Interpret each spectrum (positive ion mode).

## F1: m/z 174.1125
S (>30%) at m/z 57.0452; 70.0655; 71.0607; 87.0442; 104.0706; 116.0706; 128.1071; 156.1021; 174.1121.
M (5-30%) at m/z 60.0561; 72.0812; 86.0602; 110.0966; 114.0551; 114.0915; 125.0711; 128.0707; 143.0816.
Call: Ion C8H16NO3+, likely [M+H]+ of C8H15NO3; structure open. Confidence 0.91. Observed at 0.4 min.
Assigned peaks: 70.0655: C4H8N+; 72.0812: C4H10N+; 86.0602: C4H8NO+ (loss of C4H8O2); 87.0442: C4H7O2+ (loss of C4H9NO); 104.0706: C4H10NO2+ (loss of C4H6O); 110.0966: C7H12N+ (loss of CH2O2 + H2O); 114.0551: C5H8NO2+ (loss of C3H8O); 114.0915: C6H12NO+ (loss of C2H4O2); 116.0706: C5H10NO2+ (loss of C3H6O); 128.0707: C6H10NO2+ (loss of C2H6O); 128.1071: C7H14NO+ (loss of CH2O2); 156.1021: C8H14NO2+ (loss of H2O); 174.1121: C8H16NO3+ precursor

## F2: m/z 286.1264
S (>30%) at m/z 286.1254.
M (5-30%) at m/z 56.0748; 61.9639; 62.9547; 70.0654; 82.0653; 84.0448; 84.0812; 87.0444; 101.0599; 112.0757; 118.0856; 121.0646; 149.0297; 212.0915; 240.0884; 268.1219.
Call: Composition C11H21NNaO6+; not identified further. Another ion of the same compound would help confirm this. Confidence 0.90. Observed at 0.4 min.
Assigned peaks: 70.0654: C4H8N+; 82.0653: C5H8N+; 84.0448: C4H6NO+; 84.0812: C5H10N+; 87.0444: C4H7O2+; 101.0599: C5H9O2+; 112.0757: C6H10NO+; 118.0856: C5H12NO2+; 121.0646: C8H9O+; 212.0915: C10H14NO4+ (loss of CH7NaO2); 286.1254: C11H21NNaO6+ precursor

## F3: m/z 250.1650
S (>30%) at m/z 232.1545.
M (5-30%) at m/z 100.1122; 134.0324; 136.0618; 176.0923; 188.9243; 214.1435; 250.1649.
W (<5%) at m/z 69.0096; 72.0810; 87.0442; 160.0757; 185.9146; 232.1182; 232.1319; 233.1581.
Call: Ion C11H24NO5+, likely [M+H]+ of C11H23NO5; structure open. Confidence 0.95. Observed at 0.5 min.
Assigned peaks: 100.1122: C6H14N+; 176.0923: C7H14NO4+ (loss of C4H10O); 214.1435: C11H20NO3+ (loss of 2 H2O); 232.1545: C11H22NO4+ (loss of H2O); 250.1649: C11H24NO5+ precursor
Ranked candidates for C11H23NO5 [M+H]+: 3,4,5,6-tetrahydroxy-2-(pentylamino)hexanal, CCCCCNC(C=O)C(O)C(O)C(O)CO 0.09; CC(C)CCNCC1OC(O)(CO)C(O)C1O 0.04; CC(C)CCNC(C=O)C(O)C(O)C(O)CO (in silico) 0.03; something else 0.84

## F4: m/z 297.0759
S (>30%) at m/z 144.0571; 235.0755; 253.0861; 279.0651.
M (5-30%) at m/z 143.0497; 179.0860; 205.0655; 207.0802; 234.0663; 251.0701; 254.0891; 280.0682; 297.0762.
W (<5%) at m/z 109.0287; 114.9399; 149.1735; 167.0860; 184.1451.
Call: Composition C17H13O5+; not identified further. Likely class: Naphthalenes. Confidence 1.00. Observed at 2.2 min.
Assigned peaks: 143.0497: C10H7O+; 144.0571: C10H8O+•; 167.0860: C13H11+; 179.0860: C14H11+; 205.0655: C15H9O+ (loss of C2H4O4); 207.0802: C15H11O+ (loss of C2H2O4); 235.0755: C16H11O2+ (loss of CH2O3); 251.0701: C16H11O3+ (loss of CH2O2); 253.0861: C16H13O3+ (loss of CO2); 279.0651: C17H11O4+ (loss of H2O); 297.0762: C17H13O5+ precursor

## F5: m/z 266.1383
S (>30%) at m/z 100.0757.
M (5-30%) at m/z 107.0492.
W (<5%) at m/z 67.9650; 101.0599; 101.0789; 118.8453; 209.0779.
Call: Composition C14H20NO4+; not identified further. Confidence 1.00. Observed at 2.5 min.
Assigned peaks: 100.0757: C5H10NO+; 107.0492: C7H7O+

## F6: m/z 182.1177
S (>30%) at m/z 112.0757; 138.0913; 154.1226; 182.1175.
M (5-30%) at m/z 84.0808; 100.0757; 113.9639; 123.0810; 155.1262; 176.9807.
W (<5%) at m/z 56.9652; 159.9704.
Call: Composition C10H16NO2+; not identified further. Confidence 1.00. Observed at 2.5 min.
Assigned peaks: 84.0808: C5H10N+ (loss of C5H6O2); 100.0757: C5H10NO+ (loss of C5H6O); 112.0757: C6H10NO+ (loss of C4H6O); 123.0810: C8H11O+ (loss of C2H5NO); 138.0913: C8H12NO+ (loss of C2H4O); 154.1226: C9H16NO+ (loss of CO); 182.1175: C10H16NO2+ precursor
Ranked candidates for C10H17NO3 [M+H-H2O]+: 5-(2-oxopiperidin-1-yl)pentanoic acid, O=C(O)CCCCN1CCCCC1=O 0.44; something else 0.56

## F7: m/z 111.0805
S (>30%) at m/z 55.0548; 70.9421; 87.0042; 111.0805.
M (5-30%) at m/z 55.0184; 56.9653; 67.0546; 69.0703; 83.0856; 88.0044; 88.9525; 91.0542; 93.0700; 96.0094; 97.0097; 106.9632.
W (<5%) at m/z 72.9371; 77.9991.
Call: Composition C7H11O+; not identified further. Confidence 0.98. Observed at 2.7 min.
Assigned peaks: 55.0184: C3H3O+ (loss of C4H8); 55.0548: C4H7+ (loss of C3H4O); 67.0546: C5H7+ (loss of C2H4O); 69.0703: C5H9+ (loss of C2H2O); 83.0856: C6H11+ (loss of CO); 93.0700: C7H9+ (loss of H2O); 111.0805: C7H11O+ precursor

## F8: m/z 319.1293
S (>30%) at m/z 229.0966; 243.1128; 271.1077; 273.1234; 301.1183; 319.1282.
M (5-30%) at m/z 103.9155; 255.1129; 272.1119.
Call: Ion C16H19N2O5+, likely [M+H]+ of C16H18N2O5; structure open. Confidence 0.81. Observed at 2.7 min.
Assigned peaks: 229.0966: C13H13N2O2+ (loss of C3H6O3); 243.1128: C14H15N2O2+ (loss of C2H4O3); 255.1129: C15H15N2O2+ (loss of CH2O2 + H2O); 271.1077: C15H15N2O3+ (loss of CH4O2); 273.1234: C15H17N2O3+ (loss of CH2O2); 301.1183: C16H17N2O4+ (loss of H2O); 319.1282: C16H19N2O5+ precursor

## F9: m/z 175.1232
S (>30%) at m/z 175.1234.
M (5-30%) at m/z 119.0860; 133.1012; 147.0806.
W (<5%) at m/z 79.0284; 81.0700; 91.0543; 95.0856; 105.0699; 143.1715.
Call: Composition C11H15N2+; not identified further. Confidence 1.00. Observed at 2.7 min.
Assigned peaks: 79.0284: C4H3N2+ (loss of C7H12); 81.0700: C6H9+ (loss of C5H6N2); 91.0543: C7H7+ (loss of C4H8N2); 95.0856: C7H11+ (loss of C4H4N2); 105.0699: C8H9+ (loss of C3H6N2); 119.0860: C9H11+ (loss of C2H4N2); 133.1012: C10H13+ (loss of CH2N2); 175.1234: C11H15N2+ precursor

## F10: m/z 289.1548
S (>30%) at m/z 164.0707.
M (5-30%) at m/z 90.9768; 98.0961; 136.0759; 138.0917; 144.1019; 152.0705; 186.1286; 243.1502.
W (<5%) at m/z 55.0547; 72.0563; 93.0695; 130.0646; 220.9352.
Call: Composition C16H21N2O3+; not identified further. Confidence 1.00. Observed at 3.1 min.
Assigned peaks: 55.0547: C4H7+; 93.0695: C7H9+; 98.0961: C6H12N+; 136.0759: C8H10NO+; 138.0917: C8H12NO+; 144.1019: C7H14NO2+; 152.0705: C8H10NO2+; 164.0707: C9H10NO2+; 186.1286: C13H16N+; 243.1502: C15H19N2O+ (loss of CH2O2)

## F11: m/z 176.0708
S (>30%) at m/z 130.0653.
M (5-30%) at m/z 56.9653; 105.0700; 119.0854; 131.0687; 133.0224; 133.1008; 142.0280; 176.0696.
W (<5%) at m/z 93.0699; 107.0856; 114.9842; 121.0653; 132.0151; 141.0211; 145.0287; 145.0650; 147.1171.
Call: Ion C10H10NO2+, likely [M+H]+ of C10H9NO2; structure open. Confidence 0.98. Observed at 3.1 min.
Assigned peaks: 93.0699: C7H9+ (loss of C3HNO2); 105.0700: C8H9+ (loss of C2HNO2); 130.0653: C9H8N+ (loss of CH2O2); 145.0287: C9H5O2+ (loss of CH5N); 176.0696: C10H10NO2+ precursor
Ranked candidates for C10H9NO2 [M+H]+: Indole-3-acetic acid, O=C(O)Cc1c[nH]c2ccccc12 0.37; 1,2-dihydroquinoline-2-carboxylic acid, O=C(O)C1C=Cc2ccccc2N1 0.04; something else 0.59

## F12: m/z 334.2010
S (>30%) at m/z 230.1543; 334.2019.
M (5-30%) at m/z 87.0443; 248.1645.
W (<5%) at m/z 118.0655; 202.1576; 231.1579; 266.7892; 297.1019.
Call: Composition C19H28NO4+; not identified further. Confidence 0.99. Observed at 3.4 min.
Assigned peaks: 87.0443: C4H7O2+; 118.0655: C8H8N+; 230.1543: C15H20NO+; 248.1645: C15H22NO2+ (loss of C4H6O2); 334.2019: C19H28NO4+ precursor

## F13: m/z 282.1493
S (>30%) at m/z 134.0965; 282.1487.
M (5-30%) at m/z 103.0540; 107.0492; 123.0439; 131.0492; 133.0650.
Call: Best formula C18H19NO2 as [M+H]+; not identified further. Observed at 3.5 min.
Assigned peaks: 103.0540: C8H7+; 107.0492: C7H7O+; 123.0439: C7H7O2+; 131.0492: C9H7O+; 133.0650: C9H9O+; 134.0965: C9H12N+; 282.1487: C18H20NO2+ precursor

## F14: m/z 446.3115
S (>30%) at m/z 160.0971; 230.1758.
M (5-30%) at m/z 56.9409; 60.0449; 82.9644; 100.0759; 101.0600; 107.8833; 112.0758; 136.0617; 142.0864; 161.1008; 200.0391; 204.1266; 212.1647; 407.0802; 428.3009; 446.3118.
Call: Ion formula probably C23H44NO7+. Confidence 0.54. Observed at 3.8 min.
Assigned peaks: 60.0449: C2H6NO+; 100.0759: C5H10NO+; 101.0600: C5H9O2+; 112.0758: C6H10NO+; 142.0864: C7H12NO2+; 160.0971: C7H14NO3+; 212.1647: C12H22NO2+; 230.1758: C12H24NO3+; 428.3009: C23H42NO6+ (loss of H2O); 446.3118: C23H44NO7+ precursor
Ranked candidates for C23H43NO7 [M+H]+: CCC1CCC(C)C(OC2C(C)CC(C)C(OC3OCC(C)(O)C(NC)C3O)C2O)O1 0.33; something else 0.67

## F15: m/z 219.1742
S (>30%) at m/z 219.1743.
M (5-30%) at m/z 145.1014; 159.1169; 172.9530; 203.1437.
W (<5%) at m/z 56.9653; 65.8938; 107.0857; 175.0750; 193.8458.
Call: Composition C15H23O+; not identified further. Confidence 0.98. Observed at 4.1 min.
Assigned peaks: 107.0857: C8H11+; 145.1014: C11H13+ (loss of C4H10O); 159.1169: C12H15+ (loss of C3H8O); 203.1437: C14H19O+ (loss of CH4); 219.1743: C15H23O+ precursor
Ranked candidates for C15H22O [M+H]+: 2-[1-methyl-2,4-bis(prop-1-en-2-yl)cyclohexyl]ethenone, C=C(C)C1CCC(C)(C=C=O)C(C(=C)C)C1 0.14; something else 0.86

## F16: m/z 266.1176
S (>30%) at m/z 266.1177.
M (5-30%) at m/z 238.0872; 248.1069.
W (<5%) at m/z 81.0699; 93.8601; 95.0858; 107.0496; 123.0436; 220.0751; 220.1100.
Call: Composition C17H16NO2+; not identified further. Confidence 1.00. Observed at 4.2 min.
Assigned peaks: 81.0699: C6H9+; 95.0858: C7H11+; 107.0496: C7H7O+; 123.0436: C7H7O2+; 220.0751: C15H10NO+ (loss of C2H6O); 238.0872: C15H12NO2+ (loss of C2H4); 248.1069: C17H14NO+ (loss of H2O); 266.1177: C17H16NO2+ precursor

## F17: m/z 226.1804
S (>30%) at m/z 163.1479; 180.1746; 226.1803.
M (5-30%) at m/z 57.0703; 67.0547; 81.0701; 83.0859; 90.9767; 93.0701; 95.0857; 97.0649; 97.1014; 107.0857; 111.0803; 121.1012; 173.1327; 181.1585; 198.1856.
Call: Composition C13H24NO2+; not identified further. Confidence 1.00. Observed at 4.3 min.
Assigned peaks: 57.0703: C4H9+; 67.0547: C5H7+; 81.0701: C6H9+; 83.0859: C6H11+; 93.0701: C7H9+; 95.0857: C7H11+; 97.0649: C6H9O+; 97.1014: C7H13+; 107.0857: C8H11+; 111.0803: C7H11O+; 121.1012: C9H13+; 163.1479: C12H19+ (loss of CH5NO2); 173.1327: C13H17+ (loss of 2 H2O + NH3); 180.1746: C12H22N+ (loss of CH2O2); 181.1585: C12H21O+ (loss of CH3NO); 198.1856: C12H24NO+ (loss of CO); 226.1803: C13H24NO2+ precursor
Ranked candidates: 13-amino-13-oxotridecanoic acid, NC(=O)CCCCCCCCCCCC(=O)O as [M+H-H2O]+ (in silico) 0.09; azacyclotetradecane-2,14-dione, O=C1CCCCCCCCCCCC(=O)N1 as [M+H]+ 0.03; 12-(methylamino)-12-oxododecanoic acid, CNC(=O)CCCCCCCCCCC(=O)O as [M+H-H2O]+ 0.03; something else 0.85

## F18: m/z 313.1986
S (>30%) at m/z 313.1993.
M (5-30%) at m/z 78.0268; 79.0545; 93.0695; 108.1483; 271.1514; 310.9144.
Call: Ion C15H30NaO5+, likely [M+Na]+ of C15H30O5; structure open. Another ion of the same compound would help confirm this. Confidence 0.91. Observed at 4.3 min.
Assigned peaks: 79.0545: C6H7+; 93.0695: C7H9+; 271.1514: C12H24NaO5+ (loss of C3H6); 313.1993: C15H30NaO5+ precursor

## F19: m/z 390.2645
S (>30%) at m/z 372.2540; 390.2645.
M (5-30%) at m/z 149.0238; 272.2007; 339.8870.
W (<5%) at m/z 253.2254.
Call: Ion formula probably C23H36NO4+. Confidence 0.81. Observed at 4.4 min.
Assigned peaks: 149.0238: C8H5O3+; 272.2007: C18H26NO+; 372.2540: C23H34NO3+ (loss of H2O); 390.2645: C23H36NO4+ precursor

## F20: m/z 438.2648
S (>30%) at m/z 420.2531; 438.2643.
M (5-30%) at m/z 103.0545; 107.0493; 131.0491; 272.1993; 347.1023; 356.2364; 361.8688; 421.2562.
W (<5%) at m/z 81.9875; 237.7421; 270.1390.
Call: Ion formula probably C27H36NO4+. Confidence 0.84. Observed at 4.7 min.
Assigned peaks: 103.0545: C8H7+; 107.0493: C7H7O+; 131.0491: C9H7O+; 356.2364: C26H30N+ (loss of CH6O4); 420.2531: C27H34NO3+ (loss of H2O); 438.2643: C27H36NO4+ precursor

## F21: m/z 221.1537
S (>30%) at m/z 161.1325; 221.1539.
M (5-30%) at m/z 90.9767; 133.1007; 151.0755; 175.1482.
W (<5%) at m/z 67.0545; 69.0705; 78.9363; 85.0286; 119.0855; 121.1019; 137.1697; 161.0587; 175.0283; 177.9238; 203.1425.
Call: Composition C14H21O2+; not identified further. Confidence 0.99. Observed at 5.4 min.
Assigned peaks: 67.0545: C5H7+; 69.0705: C5H9+; 85.0286: C4H5O2+; 119.0855: C9H11+; 121.1019: C9H13+; 133.1007: C10H13+ (loss of C4H8O2); 151.0755: C9H11O2+ (loss of C5H10); 161.1325: C12H17+ (loss of C2H4O2); 175.1482: C13H19+ (loss of CH2O2); 203.1425: C14H19O+ (loss of H2O); 221.1539: C14H21O2+ precursor

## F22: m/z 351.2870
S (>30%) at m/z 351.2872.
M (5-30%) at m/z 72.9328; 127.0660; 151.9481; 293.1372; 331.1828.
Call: No confident match or formula. Observed at 5.4 min.

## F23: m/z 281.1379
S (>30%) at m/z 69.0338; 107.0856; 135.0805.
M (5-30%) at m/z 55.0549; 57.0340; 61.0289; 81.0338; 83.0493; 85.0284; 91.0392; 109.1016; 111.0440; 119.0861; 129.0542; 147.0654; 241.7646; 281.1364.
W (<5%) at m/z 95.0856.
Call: Composition C15H21O5+; not identified further. Confidence 1.00. Observed at 5.5 min.
Assigned peaks: 55.0549: C4H7+; 57.0340: C3H5O+; 61.0289: C2H5O2+; 69.0338: C4H5O+; 81.0338: C5H5O+; 83.0493: C5H7O+; 85.0284: C4H5O2+; 91.0392: C3H7O3+; 95.0856: C7H11+; 107.0856: C8H11+; 109.1016: C8H13+; 111.0440: C6H7O2+; 119.0861: C9H11+; 129.0542: C6H9O3+; 135.0805: C9H11O+; 147.0654: C6H11O4+; 281.1364: C15H21O5+ precursor
Ranked candidates for C15H22O6 [M+H-H2O]+: Cc1ccc(C2OC(CO)C(O)C(C(O)CO)O2)cc1C 0.27; Cc1ccc(C2OCC(O)C(C(O)C(O)CO)O2)cc1C 0.09; Cc1ccc(C2OCC(O)C(C(O)C(O)CO)O2)c(C)c1 0.07; something else 0.57

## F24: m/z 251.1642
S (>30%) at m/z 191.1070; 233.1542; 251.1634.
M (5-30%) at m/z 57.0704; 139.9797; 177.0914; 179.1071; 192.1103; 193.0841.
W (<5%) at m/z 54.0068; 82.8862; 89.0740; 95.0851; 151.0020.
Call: Composition C15H23O3+; not identified further. Confidence 1.00. Observed at 5.6 min.
Assigned peaks: 57.0704: C4H9+; 95.0851: C7H11+; 177.0914: C11H13O2+ (loss of C4H10O); 179.1071: C11H15O2+ (loss of C4H8O); 191.1070: C12H15O2+ (loss of C3H8O); 233.1542: C15H21O2+ (loss of H2O); 251.1634: C15H23O3+ precursor

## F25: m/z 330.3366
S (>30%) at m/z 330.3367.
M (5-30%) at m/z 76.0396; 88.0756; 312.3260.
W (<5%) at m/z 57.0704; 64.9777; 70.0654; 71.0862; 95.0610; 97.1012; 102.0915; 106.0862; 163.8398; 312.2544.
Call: Composition C20H44NO2+; not identified further. Confidence 1.00. Observed at 6.4 min.
Assigned peaks: 57.0704: C4H9+; 71.0862: C5H11+; 97.1012: C7H13+; 312.3260: C20H42NO+ (loss of H2O); 330.3367: C20H44NO2+ precursor

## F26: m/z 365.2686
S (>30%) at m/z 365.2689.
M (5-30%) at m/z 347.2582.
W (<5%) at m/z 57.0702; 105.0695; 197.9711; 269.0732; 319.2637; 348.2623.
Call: Ion C22H37O4+, likely [M+H]+ of C22H36O4; structure open. Confidence 0.93. Observed at 6.5 min.
Assigned peaks: 57.0702: C4H9+; 105.0695: C8H9+; 319.2637: C21H35O2+ (loss of CH2O2); 347.2582: C22H35O3+ (loss of H2O); 365.2689: C22H37O4+ precursor

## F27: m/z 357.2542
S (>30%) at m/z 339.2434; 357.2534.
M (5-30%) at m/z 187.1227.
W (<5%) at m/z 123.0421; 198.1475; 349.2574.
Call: Composition C22H33N2O2+; not identified further. Confidence 0.92. Observed at 6.5 min.
Assigned peaks: 187.1227: C12H15N2+; 339.2434: C22H31N2O+ (loss of H2O); 357.2534: C22H33N2O2+ precursor

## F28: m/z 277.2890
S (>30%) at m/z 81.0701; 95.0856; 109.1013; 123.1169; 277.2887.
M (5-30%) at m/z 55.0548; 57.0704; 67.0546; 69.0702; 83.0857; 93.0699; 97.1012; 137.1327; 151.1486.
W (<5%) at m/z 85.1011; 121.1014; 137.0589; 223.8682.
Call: Composition C20H37+; not identified further. Confidence 1.00. Observed at 7.1 min.
Assigned peaks: 55.0548: C4H7+; 57.0704: C4H9+; 67.0546: C5H7+; 69.0702: C5H9+; 81.0701: C6H9+; 83.0857: C6H11+; 85.1011: C6H13+; 93.0699: C7H9+; 95.0856: C7H11+; 97.1012: C7H13+; 109.1013: C8H13+; 121.1014: C9H13+; 123.1169: C9H15+; 137.1327: C10H17+; 151.1486: C11H19+; 277.2887: C20H37+ precursor
Ranked candidates for C20H38O [M+H-H2O]+: 3,11,15-trimethyl-7-methylidenehexadec-2-en-1-ol, C=C(CCCC(C)=CCO)CCCC(C)CCCC(C)C 0.07; 3,7,11,15-tetramethylhexadec-1-yn-3-ol, C#CC(C)(O)CCCC(C)CCCC(C)CCCC(C)C 0.04; 2,6,11,15-tetramethylhexadeca-2,6-dien-8-ol, CC(C)=CCCC(C)=CC(O)CCC(C)CCCC(C)C 0.04; something else 0.85

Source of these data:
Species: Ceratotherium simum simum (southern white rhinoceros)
Mass spectrometer: Q Exactive
Method: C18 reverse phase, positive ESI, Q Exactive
Material: feces
Sex: female
Health: healthy
Extract: methanol-water (1:1)
Setting: zoo
Latitude and longitude as deposited: 32.88 N, 117.23 W
Study: SD Zoo - Rhino fecal samples 2019
